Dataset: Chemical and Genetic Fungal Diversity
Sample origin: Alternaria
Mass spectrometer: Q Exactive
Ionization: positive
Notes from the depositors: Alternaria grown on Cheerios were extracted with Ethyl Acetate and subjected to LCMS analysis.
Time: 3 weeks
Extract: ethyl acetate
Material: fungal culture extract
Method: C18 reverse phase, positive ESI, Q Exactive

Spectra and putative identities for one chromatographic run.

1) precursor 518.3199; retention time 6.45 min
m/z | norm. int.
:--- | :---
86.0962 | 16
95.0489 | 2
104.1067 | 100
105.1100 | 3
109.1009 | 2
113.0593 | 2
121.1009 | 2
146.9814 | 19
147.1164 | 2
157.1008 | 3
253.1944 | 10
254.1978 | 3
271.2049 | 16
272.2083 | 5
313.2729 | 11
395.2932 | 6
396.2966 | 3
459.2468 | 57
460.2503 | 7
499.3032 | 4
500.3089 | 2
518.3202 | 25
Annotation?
Level 3: C24H50NO7P | [M+Na]+ | LPC 16:0 or isomer.
Assigned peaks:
86.0962 C5H12N+
104.1067 C5H14NO+
146.9814 C2H5NaO4P+
313.2729 C19H37O3+
459.2468 C21H41NaO7P+ loss of C3H9N
518.3202 precursor

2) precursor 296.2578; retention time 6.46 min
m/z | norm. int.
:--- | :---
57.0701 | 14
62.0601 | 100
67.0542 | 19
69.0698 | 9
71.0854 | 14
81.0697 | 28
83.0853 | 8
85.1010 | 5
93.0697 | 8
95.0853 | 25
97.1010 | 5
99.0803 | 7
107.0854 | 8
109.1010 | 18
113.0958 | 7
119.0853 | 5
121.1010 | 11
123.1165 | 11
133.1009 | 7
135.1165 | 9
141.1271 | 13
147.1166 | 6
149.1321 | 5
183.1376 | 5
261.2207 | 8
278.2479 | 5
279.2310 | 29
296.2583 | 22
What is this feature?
N-acylethanolamine; NAE 16:2; C18H33NO2; [M+H]+.
Assigned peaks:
57.0701 C4H9+
62.0601 C2H8NO+
67.0542 C5H7+
69.0698 C5H9+
71.0854 C5H11+
81.0697 C6H9+
83.0853 C6H11+
85.1010 C6H13+
93.0697 C7H9+
95.0853 C7H11+
97.1010 C7H13+ loss of C11H21NO2
99.0803 C6H11O+ loss of C12H23NO
107.0854 C8H11+ loss of C10H23NO2
109.1010 C8H13+ loss of C10H21NO2
113.0958 C7H13O+ loss of C11H21NO
119.0853 C9H11+ loss of C9H23NO2
123.1165 C9H15+ loss of C9H19NO2
133.1009 C10H13+ loss of C8H21NO2
135.1165 C10H15+ loss of C8H19NO2
141.1271 C9H17O+ loss of C9H17NO
147.1166 C11H15+ loss of C7H19NO2
149.1321 C11H17+ loss of C7H17NO2
183.1376 C11H19O2+ loss of C7H15N
261.2207 C18H29O+ loss of H2O + NH3
278.2479 C18H32NO+ loss of H2O
279.2310 C18H31O2+ loss of NH3
296.2583 precursor

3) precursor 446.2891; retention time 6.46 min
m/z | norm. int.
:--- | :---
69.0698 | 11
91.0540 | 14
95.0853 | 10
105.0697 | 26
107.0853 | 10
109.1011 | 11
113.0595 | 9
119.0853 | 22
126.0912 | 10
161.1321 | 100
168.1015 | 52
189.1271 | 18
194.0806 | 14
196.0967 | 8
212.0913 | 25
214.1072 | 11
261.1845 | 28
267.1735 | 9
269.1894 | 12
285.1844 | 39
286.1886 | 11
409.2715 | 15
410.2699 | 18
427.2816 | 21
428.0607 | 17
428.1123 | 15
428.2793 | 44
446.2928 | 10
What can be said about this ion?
The ion is C26H40NO5+.
Assigned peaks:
69.0698 C5H9+
91.0540 C7H7+
95.0853 C7H11+
105.0697 C8H9+
107.0853 C8H11+
109.1011 C8H13+
113.0595 C6H9O2+
119.0853 C9H11+
126.0912 C7H12NO+
161.1321 C12H17+
168.1015 C9H14NO2+
189.1271 C13H17O+
194.0806 C10H12NO3+
196.0967 C10H14NO3+
212.0913 C10H14NO4+
214.1072 C10H16NO4+
261.1845 C17H25O2+ loss of C9H15NO3
267.1735 C19H23O+ loss of C7H17NO4
269.1894 C19H25O+ loss of C7H15NO4
285.1844 C19H25O2+ loss of C7H15NO3
428.2793 C26H38NO4+ loss of H2O
446.2928 precursor

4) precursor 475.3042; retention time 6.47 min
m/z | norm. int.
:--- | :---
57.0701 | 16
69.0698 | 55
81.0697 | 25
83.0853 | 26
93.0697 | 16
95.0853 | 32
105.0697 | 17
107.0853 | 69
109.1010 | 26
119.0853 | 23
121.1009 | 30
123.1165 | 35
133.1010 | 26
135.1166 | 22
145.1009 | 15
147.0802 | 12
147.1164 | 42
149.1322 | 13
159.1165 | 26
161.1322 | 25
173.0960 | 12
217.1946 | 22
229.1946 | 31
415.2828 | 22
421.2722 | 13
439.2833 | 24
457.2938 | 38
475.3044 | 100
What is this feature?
The ion is C28H43O6+.
Assigned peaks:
57.0701 C4H9+
69.0698 C5H9+
81.0697 C6H9+
83.0853 C6H11+
93.0697 C7H9+
95.0853 C7H11+
105.0697 C8H9+
107.0853 C8H11+
109.1010 C8H13+
119.0853 C9H11+
123.1165 C9H15+
133.1010 C10H13+
135.1166 C10H15+
145.1009 C11H13+
147.0802 C10H11O+
147.1164 C11H15+
149.1322 C11H17+
159.1165 C12H15+
161.1322 C12H17+
173.0960 C12H13O+
217.1946 C16H25+
229.1946 C17H25+
415.2828 C26H39O4+ loss of C2H4O2
421.2722 C28H37O3+ loss of 3 H2O
439.2833 C28H39O4+ loss of 2 H2O
457.2938 C28H41O5+ loss of H2O
475.3044 precursor

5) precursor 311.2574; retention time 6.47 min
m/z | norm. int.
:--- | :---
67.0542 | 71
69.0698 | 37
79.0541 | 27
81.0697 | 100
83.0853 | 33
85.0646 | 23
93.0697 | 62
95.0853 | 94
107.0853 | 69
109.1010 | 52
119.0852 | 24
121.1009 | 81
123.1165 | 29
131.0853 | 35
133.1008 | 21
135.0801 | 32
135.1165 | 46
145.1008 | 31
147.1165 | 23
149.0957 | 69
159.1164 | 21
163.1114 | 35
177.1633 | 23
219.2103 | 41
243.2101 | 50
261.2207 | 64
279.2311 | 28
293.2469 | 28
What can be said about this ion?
The ion is C19H35O3+.
Assigned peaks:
67.0542 C5H7+
69.0698 C5H9+
79.0541 C6H7+
81.0697 C6H9+
83.0853 C6H11+
85.0646 C5H9O+
93.0697 C7H9+
95.0853 C7H11+
107.0853 C8H11+
109.1010 C8H13+
119.0852 C9H11+ loss of C10H24O3
123.1165 C9H15+ loss of C10H20O3
131.0853 C10H11+ loss of C9H24O3
133.1008 C10H13+ loss of C9H22O3
135.0801 C9H11O+ loss of C10H24O2
135.1165 C10H15+ loss of C9H20O3
145.1008 C11H13+ loss of C8H22O3
147.1165 C11H15+ loss of C8H20O3
149.0957 C10H13O+ loss of C9H22O2
159.1164 C12H15+ loss of C7H20O3
163.1114 C11H15O+ loss of C8H20O2
177.1633 C13H21+ loss of C6H14O3
219.2103 C16H27+ loss of C3H8O3
243.2101 C18H27+ loss of CH8O3
261.2207 C18H29O+ loss of CH6O2
279.2311 C18H31O2+ loss of CH4O
293.2469 C19H33O2+ loss of H2O

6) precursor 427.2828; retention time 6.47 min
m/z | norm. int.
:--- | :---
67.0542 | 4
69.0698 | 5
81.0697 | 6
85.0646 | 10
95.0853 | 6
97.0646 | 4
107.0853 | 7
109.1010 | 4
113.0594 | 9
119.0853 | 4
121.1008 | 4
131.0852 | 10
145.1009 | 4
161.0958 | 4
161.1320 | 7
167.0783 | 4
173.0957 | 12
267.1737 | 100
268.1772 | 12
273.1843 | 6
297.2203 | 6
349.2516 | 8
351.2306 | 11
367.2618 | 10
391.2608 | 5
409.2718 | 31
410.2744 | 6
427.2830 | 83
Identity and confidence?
The ion is C27H39O4+.
Assigned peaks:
67.0542 C5H7+
69.0698 C5H9+
81.0697 C6H9+
85.0646 C5H9O+
95.0853 C7H11+
97.0646 C6H9O+
107.0853 C8H11+
113.0594 C6H9O2+
119.0853 C9H11+
131.0852 C10H11+
161.0958 C11H13O+
161.1320 C12H17+
173.0957 C12H13O+
267.1737 C19H23O+ loss of C8H16O3
273.1843 C18H25O2+ loss of C9H14O2
297.2203 C21H29O+ loss of C6H10O3
349.2516 C25H33O+ loss of C2H6O3
351.2306 C24H31O2+ loss of C3H8O2
367.2618 C25H35O2+ loss of C2H4O2
409.2718 C27H37O3+ loss of H2O
427.2830 precursor

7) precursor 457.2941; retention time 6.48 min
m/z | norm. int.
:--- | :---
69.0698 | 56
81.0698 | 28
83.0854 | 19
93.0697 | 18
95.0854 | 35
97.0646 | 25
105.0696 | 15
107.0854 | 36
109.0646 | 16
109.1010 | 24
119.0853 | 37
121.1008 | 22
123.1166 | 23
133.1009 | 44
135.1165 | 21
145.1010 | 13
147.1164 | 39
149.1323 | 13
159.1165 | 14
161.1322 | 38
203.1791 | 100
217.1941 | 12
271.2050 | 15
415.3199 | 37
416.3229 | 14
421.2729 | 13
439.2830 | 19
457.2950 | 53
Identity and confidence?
The ion is C28H41O5+.
Assigned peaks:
69.0698 C5H9+
81.0698 C6H9+
83.0854 C6H11+
93.0697 C7H9+
95.0854 C7H11+
97.0646 C6H9O+
105.0696 C8H9+
107.0854 C8H11+
109.0646 C7H9O+
109.1010 C8H13+
119.0853 C9H11+
123.1166 C9H15+
133.1009 C10H13+
135.1165 C10H15+
145.1010 C11H13+
147.1164 C11H15+
149.1323 C11H17+
159.1165 C12H15+
161.1322 C12H17+
203.1791 C15H23+
217.1941 C16H25+
271.2050 C19H27O+ loss of C9H14O4
421.2729 C28H37O3+ loss of 2 H2O
439.2830 C28H39O4+ loss of H2O
457.2950 precursor

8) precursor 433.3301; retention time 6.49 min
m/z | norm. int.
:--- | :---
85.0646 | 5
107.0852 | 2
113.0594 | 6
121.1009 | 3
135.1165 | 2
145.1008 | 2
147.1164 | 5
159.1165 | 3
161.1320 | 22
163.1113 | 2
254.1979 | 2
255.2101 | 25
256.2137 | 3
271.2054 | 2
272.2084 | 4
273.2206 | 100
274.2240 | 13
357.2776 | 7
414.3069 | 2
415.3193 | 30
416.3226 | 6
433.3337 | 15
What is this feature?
Ion C27H45O4+, likely [M+H]+ of C27H44O4; structure open.
Assigned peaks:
85.0646 C5H9O+
113.0594 C6H9O2+
147.1164 C11H15+
161.1320 C12H17+
255.2101 C19H27+ loss of C8H18O4
273.2206 C19H29O+ loss of C8H16O3
357.2776 C24H37O2+ loss of C3H8O2
415.3193 C27H43O3+ loss of H2O
433.3337 precursor

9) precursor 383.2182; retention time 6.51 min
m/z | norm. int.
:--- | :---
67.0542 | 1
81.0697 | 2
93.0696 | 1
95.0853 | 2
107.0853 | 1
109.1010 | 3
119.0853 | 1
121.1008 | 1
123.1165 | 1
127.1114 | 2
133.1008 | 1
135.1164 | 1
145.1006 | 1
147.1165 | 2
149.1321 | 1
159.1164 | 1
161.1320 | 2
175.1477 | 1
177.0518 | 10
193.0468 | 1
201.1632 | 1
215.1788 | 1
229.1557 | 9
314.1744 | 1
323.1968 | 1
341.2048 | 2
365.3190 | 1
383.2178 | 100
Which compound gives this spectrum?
Ion C22H32NaO4+, likely [M+Na]+ of C22H32O4; structure open.
Assigned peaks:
67.0542 C5H7+
81.0697 C6H9+
93.0696 C7H9+
95.0853 C7H11+
107.0853 C8H11+
109.1010 C8H13+
119.0853 C9H11+
123.1165 C9H15+
127.1114 C8H15O+
133.1008 C10H13+
135.1164 C10H15+
145.1006 C11H13+
147.1165 C11H15+
149.1321 C11H17+
159.1164 C12H15+
161.1320 C12H17+
175.1477 C13H19+
177.0518 C8H10NaO3+
193.0468 C8H10NaO4+ loss of C14H22
201.1632 C15H21+ loss of C7H11NaO4
215.1788 C16H23+ loss of C6H9NaO4
229.1557 C14H22NaO+ loss of C8H10O3
323.1968 C20H28NaO2+ loss of C2H4O2
383.2178 precursor

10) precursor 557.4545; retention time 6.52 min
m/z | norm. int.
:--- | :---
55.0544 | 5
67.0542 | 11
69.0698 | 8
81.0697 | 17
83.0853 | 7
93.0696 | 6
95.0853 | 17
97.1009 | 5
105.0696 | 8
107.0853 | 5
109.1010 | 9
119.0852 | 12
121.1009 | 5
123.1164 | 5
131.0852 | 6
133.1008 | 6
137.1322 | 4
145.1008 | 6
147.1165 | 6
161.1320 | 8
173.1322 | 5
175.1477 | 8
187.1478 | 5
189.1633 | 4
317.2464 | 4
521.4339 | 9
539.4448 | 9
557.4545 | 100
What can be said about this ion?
Level 4: C36H61O4+.
Assigned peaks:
55.0544 C4H7+
67.0542 C5H7+
69.0698 C5H9+
81.0697 C6H9+
83.0853 C6H11+
93.0696 C7H9+
95.0853 C7H11+
97.1009 C7H13+
105.0696 C8H9+
107.0853 C8H11+
109.1010 C8H13+
119.0852 C9H11+
123.1164 C9H15+
131.0852 C10H11+
133.1008 C10H13+
137.1322 C10H17+
145.1008 C11H13+
147.1165 C11H15+
161.1320 C12H17+
173.1322 C13H17+
175.1477 C13H19+
187.1478 C14H19+
189.1633 C14H21+
317.2464 C21H33O2+
521.4339 C36H57O2+ loss of 2 H2O
539.4448 C36H59O3+ loss of H2O
557.4545 precursor

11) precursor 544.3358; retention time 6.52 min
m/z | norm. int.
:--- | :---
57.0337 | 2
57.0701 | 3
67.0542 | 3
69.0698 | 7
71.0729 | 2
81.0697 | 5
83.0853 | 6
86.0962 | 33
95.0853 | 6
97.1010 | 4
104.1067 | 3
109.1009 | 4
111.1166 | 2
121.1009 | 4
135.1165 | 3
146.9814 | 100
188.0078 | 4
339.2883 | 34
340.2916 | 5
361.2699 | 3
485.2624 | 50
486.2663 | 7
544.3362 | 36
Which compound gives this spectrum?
[M+Na]+ of LPC 18:1, C26H52NO7P.
Assigned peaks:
69.0698 C5H9+
81.0697 C6H9+
83.0853 C6H11+
86.0962 C5H12N+
95.0853 C7H11+
97.1010 C7H13+
109.1009 C8H13+
146.9814 C2H5NaO4P+
339.2883 C21H39O3+
485.2624 C23H43NaO7P+ loss of C3H9N
544.3362 precursor

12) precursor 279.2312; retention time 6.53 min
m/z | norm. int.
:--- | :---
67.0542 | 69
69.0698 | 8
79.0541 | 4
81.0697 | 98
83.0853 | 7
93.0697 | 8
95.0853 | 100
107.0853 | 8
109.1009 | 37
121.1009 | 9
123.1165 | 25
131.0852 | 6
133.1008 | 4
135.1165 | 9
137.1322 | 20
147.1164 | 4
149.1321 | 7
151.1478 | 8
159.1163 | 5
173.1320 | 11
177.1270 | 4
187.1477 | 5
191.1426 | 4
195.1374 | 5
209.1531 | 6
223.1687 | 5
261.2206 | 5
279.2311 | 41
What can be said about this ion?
The ion is C18H31O2+.
Assigned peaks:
67.0542 C5H7+
69.0698 C5H9+
79.0541 C6H7+
81.0697 C6H9+ loss of C12H22O2
83.0853 C6H11+ loss of C12H20O2
93.0697 C7H9+ loss of C11H22O2
95.0853 C7H11+ loss of C11H20O2
107.0853 C8H11+ loss of C10H20O2
109.1009 C8H13+ loss of C10H18O2
123.1165 C9H15+ loss of C9H16O2
131.0852 C10H11+ loss of C8H20O2
133.1008 C10H13+ loss of C8H18O2
135.1165 C10H15+ loss of C8H16O2
137.1322 C10H17+ loss of C8H14O2
147.1164 C11H15+ loss of C7H16O2
149.1321 C11H17+ loss of C7H14O2
151.1478 C11H19+ loss of C7H12O2
177.1270 C12H17O+ loss of C6H14O
191.1426 C13H19O+ loss of C5H12O
195.1374 C12H19O2+ loss of C6H12
209.1531 C13H21O2+ loss of C5H10
223.1687 C14H23O2+ loss of C4H8
261.2206 C18H29O+ loss of H2O
279.2311 precursor

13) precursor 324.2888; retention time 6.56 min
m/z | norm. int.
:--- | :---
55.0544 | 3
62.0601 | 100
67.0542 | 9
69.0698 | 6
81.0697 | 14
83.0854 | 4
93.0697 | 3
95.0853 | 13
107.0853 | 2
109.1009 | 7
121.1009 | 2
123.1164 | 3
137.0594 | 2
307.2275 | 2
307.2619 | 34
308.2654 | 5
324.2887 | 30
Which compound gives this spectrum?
[M+H]+ of NAE 18:2, C20H37NO2.
Assigned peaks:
62.0601 C2H8NO+
67.0542 C5H7+
69.0698 C5H9+
81.0697 C6H9+
95.0853 C7H11+
109.1009 C8H13+
307.2619 C20H35O2+ loss of NH3
324.2887 precursor

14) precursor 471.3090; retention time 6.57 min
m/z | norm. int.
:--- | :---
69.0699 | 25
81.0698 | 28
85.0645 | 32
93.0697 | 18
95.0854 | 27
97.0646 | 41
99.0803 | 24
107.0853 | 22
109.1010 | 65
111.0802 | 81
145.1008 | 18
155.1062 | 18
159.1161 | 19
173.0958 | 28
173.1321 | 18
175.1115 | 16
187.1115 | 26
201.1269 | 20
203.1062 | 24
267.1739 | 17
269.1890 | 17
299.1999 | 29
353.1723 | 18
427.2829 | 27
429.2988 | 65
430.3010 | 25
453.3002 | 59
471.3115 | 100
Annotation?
The ion is C29H43O5+.
Assigned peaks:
69.0699 C5H9+
81.0698 C6H9+
85.0645 C5H9O+
93.0697 C7H9+
95.0854 C7H11+
97.0646 C6H9O+
99.0803 C6H11O+
107.0853 C8H11+
109.1010 C8H13+
111.0802 C7H11O+
145.1008 C11H13+
155.1062 C9H15O2+
159.1161 C12H15+
173.0958 C12H13O+
173.1321 C13H17+
175.1115 C12H15O+
187.1115 C13H15O+
201.1269 C14H17O+
203.1062 C13H15O2+
267.1739 C19H23O+
269.1890 C19H25O+
299.1999 C20H27O2+ loss of C9H16O3
427.2829 C27H39O4+ loss of C2H4O
429.2988 C27H41O4+ loss of C2H2O
453.3002 C29H41O4+ loss of H2O
471.3115 precursor

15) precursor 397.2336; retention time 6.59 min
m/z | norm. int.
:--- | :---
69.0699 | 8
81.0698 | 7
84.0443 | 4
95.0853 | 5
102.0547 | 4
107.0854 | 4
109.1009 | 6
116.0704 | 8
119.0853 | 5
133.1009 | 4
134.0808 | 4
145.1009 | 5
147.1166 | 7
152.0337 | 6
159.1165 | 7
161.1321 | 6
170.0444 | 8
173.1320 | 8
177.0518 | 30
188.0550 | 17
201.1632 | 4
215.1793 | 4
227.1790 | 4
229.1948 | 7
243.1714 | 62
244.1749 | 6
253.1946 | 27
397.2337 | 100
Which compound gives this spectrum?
Ion C23H34NaO4+, likely [M+Na]+ of C23H34O4; structure open.
Assigned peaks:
69.0699 C5H9+
81.0698 C6H9+
95.0853 C7H11+
107.0854 C8H11+
109.1009 C8H13+
119.0853 C9H11+
133.1009 C10H13+
145.1009 C11H13+
147.1166 C11H15+
159.1165 C12H15+
161.1321 C12H17+
173.1320 C13H17+
177.0518 C8H10NaO3+
201.1632 C15H21+ loss of C8H13NaO4
215.1793 C16H23+ loss of C7H11NaO4
227.1790 C17H23+ loss of C6H11NaO4
229.1948 C17H25+ loss of C6H9NaO4
243.1714 C15H24NaO+ loss of C8H10O3
253.1946 C19H25+ loss of C4H9NaO4
397.2337 precursor

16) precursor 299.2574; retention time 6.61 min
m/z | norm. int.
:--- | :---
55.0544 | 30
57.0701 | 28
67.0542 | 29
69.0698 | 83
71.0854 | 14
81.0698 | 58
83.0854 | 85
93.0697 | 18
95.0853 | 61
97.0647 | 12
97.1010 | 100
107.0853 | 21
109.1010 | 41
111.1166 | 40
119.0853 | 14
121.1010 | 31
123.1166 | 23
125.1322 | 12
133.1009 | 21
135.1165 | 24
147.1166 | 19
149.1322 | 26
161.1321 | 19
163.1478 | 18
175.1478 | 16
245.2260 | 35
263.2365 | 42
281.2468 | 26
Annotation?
The ion is C18H35O3+.
Assigned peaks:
55.0544 C4H7+
57.0701 C4H9+
67.0542 C5H7+
69.0698 C5H9+
71.0854 C5H11+
81.0698 C6H9+
83.0854 C6H11+
93.0697 C7H9+
95.0853 C7H11+
97.0647 C6H9O+
97.1010 C7H13+
107.0853 C8H11+ loss of C10H24O3
109.1010 C8H13+ loss of C10H22O3
111.1166 C8H15+ loss of C10H20O3
119.0853 C9H11+ loss of C9H24O3
123.1166 C9H15+ loss of C9H20O3
125.1322 C9H17+ loss of C9H18O3
133.1009 C10H13+ loss of C8H22O3
135.1165 C10H15+ loss of C8H20O3
147.1166 C11H15+ loss of C7H20O3
149.1322 C11H17+ loss of C7H18O3
161.1321 C12H17+ loss of C6H18O3
163.1478 C12H19+ loss of C6H16O3
245.2260 C18H29+ loss of 3 H2O
263.2365 C18H31O+ loss of 2 H2O
281.2468 C18H33O2+ loss of H2O

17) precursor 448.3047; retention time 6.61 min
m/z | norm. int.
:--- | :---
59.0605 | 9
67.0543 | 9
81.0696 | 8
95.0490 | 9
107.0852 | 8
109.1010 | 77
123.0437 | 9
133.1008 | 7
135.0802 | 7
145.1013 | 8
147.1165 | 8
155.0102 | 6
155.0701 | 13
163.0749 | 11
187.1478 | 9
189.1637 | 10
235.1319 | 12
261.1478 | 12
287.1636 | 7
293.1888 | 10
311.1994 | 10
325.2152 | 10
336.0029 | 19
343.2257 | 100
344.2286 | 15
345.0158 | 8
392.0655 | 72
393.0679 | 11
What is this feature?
Ion C26H42NO5+, likely [M+NH4]+ of C26H38O5; structure open.
Assigned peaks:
67.0543 C5H7+
81.0696 C6H9+
95.0490 C6H7O+
107.0852 C8H11+
109.1010 C8H13+
123.0437 C7H7O2+
133.1008 C10H13+
135.0802 C9H11O+
145.1013 C11H13+
147.1165 C11H15+
155.0701 C8H11O3+
163.0749 C10H11O2+
187.1478 C14H19+
189.1637 C14H21+
235.1319 C14H19O3+
261.1478 C16H21O3+ loss of C10H21NO2
287.1636 C18H23O3+ loss of C8H19NO2
343.2257 C22H31O3+ loss of C4H11NO2

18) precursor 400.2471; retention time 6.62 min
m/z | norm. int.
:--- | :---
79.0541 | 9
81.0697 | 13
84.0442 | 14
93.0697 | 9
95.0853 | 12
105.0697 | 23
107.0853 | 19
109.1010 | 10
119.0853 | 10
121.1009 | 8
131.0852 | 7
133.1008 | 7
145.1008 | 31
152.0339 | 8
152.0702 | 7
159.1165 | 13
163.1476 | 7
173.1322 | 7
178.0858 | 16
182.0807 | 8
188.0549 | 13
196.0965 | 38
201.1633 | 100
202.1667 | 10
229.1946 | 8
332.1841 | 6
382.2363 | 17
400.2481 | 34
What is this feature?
Level 2: Altersetin | C24H33NO4 | [M+H]+ | CC=CC=CC1C=CC2CC(C)CCC2C1(C)C(O)=C1C(=O)C(C(C)O)N=C1O Could also be CC=CC=CC1C=CC2CC(C)CCC2C1(C)C(=O)c1c(O)[nH]c(C(C)O)c1O.
Assigned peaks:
79.0541 C6H7+
81.0697 C6H9+
84.0442 C4H6NO+
93.0697 C7H9+
95.0853 C7H11+
105.0697 C8H9+
107.0853 C8H11+
109.1010 C8H13+
119.0853 C9H11+
131.0852 C10H11+
133.1008 C10H13+
145.1008 C11H13+
152.0339 C7H6NO3+
152.0702 C8H10NO2+
159.1165 C12H15+
163.1476 C12H19+
173.1322 C13H17+
178.0858 C10H12NO2+
182.0807 C9H12NO3+
196.0965 C10H14NO3+
201.1633 C15H21+ loss of C9H13NO4
332.1841 C19H26NO4+ loss of C5H8
382.2363 C24H32NO3+ loss of H2O
400.2481 precursor

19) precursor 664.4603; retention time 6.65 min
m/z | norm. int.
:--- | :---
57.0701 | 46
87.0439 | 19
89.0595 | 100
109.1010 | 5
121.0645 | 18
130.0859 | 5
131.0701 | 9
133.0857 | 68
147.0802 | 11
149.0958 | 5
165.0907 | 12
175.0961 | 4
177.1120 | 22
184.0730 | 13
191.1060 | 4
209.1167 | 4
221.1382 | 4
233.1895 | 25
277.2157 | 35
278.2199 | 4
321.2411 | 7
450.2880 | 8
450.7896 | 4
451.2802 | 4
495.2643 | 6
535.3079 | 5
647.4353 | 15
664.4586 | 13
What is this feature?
The ion is C34H66NO11+.
Assigned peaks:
57.0701 C4H9+
87.0439 C4H7O2+
89.0595 C4H9O2+
109.1010 C8H13+
121.0645 C8H9O+
131.0701 C6H11O3+
133.0857 C6H13O3+
147.0802 C10H11O+
149.0958 C10H13O+
165.0907 C10H13O2+
175.0961 C8H15O4+
177.1120 C8H17O4+
184.0730 C9H12O4+•
209.1167 C12H17O3+
233.1895 C16H25O+
277.2157 C18H29O2+
321.2411 C20H33O3+
647.4353 C34H63O11+ loss of NH3
664.4586 precursor

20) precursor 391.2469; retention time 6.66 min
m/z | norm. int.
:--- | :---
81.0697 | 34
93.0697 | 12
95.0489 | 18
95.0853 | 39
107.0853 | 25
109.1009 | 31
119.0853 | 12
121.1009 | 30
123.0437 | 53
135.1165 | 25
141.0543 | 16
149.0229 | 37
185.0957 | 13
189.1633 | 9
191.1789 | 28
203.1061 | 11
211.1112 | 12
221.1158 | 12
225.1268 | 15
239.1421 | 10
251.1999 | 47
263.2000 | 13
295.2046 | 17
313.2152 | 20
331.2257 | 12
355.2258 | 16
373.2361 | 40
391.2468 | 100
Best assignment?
The ion is C23H35O5+. Class: Prenol lipids.
Assigned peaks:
81.0697 C6H9+
93.0697 C7H9+
95.0489 C6H7O+
95.0853 C7H11+
107.0853 C8H11+
109.1009 C8H13+
119.0853 C9H11+
123.0437 C7H7O2+
135.1165 C10H15+
141.0543 C7H9O3+
149.0229 C8H5O3+
185.0957 C13H13O+
189.1633 C14H21+
191.1789 C14H23+
203.1061 C13H15O2+ loss of C10H20O3
211.1112 C15H15O+ loss of C8H20O4
221.1158 C13H17O3+ loss of C10H18O2
251.1999 C16H27O2+ loss of C7H8O3
263.2000 C17H27O2+ loss of C6H8O3
295.2046 C21H27O+ loss of C2H8O4
313.2152 C21H29O2+ loss of C2H6O3
331.2257 C21H31O3+ loss of C2H4O2
355.2258 C23H31O3+ loss of 2 H2O
373.2361 C23H33O4+ loss of H2O
391.2468 precursor

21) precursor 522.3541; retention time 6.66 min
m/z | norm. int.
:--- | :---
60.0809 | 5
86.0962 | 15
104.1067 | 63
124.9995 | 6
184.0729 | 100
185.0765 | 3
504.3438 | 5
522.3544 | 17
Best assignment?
[M+H]+ of LPC 18:1, C26H52NO7P (rule-based lipid annotation).
Assigned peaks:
60.0809 C3H10N+
86.0962 C5H12N+
104.1067 C5H14NO+
124.9995 C2H6O4P+
184.0729 C5H15NO4P+
504.3438 C26H51NO6P+ loss of H2O
522.3544 precursor

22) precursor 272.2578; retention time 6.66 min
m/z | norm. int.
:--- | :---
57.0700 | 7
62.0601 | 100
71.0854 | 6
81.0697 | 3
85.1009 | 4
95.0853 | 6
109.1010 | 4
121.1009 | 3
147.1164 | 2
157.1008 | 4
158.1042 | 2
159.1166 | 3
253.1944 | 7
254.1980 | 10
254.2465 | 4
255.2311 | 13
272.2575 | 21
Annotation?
N-acylethanolamine; NAE 14:0; C16H33NO2; [M+H]+. The spectrum gives chain length, not branching or attachment site.
Assigned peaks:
57.0700 C4H9+
62.0601 C2H8NO+
71.0854 C5H11+
95.0853 C7H11+ loss of C9H23NO2
255.2311 C16H31O2+ loss of NH3
272.2575 precursor
